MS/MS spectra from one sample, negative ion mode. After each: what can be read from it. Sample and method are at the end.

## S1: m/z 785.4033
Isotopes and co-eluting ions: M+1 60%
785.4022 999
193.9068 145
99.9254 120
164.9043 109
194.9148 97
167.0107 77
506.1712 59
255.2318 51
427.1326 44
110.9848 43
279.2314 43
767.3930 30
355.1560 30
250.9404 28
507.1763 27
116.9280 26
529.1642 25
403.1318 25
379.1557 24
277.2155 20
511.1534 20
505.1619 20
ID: Unknown. Retention time: 332 s. Energy setting: 30.

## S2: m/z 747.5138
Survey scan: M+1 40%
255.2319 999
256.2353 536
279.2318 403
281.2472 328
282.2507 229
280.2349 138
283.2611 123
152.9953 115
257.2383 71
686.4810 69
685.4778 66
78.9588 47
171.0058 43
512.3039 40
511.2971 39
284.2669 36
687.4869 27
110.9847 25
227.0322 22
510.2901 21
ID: phosphatidylglycerol (or its isomer BMP); PG 16:0_18:1; C40H77O10P; [M-H]-. Retention time: 333 s. Energy setting: 30.

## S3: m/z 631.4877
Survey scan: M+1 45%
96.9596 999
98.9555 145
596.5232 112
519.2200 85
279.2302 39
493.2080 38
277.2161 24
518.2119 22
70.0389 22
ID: No annotation. Retention time: 334 s. Energy setting: 30.

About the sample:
Organism: Medicago sativa (alfalfa silage)
Mass spectrometer: Thermo Orbitrap Exploris 120
Preparation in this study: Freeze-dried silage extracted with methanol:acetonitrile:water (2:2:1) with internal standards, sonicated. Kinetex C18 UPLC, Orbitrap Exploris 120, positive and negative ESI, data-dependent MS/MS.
Treatment: no inoculation (water spray control)
Material: alfalfa silage
Method: negative mode
This injection: chromatography: Reversed phase; Phenomenex Kinetex HILIC (50 x 2.1 mm, 2.6 μm); factor: No inoculation
Project: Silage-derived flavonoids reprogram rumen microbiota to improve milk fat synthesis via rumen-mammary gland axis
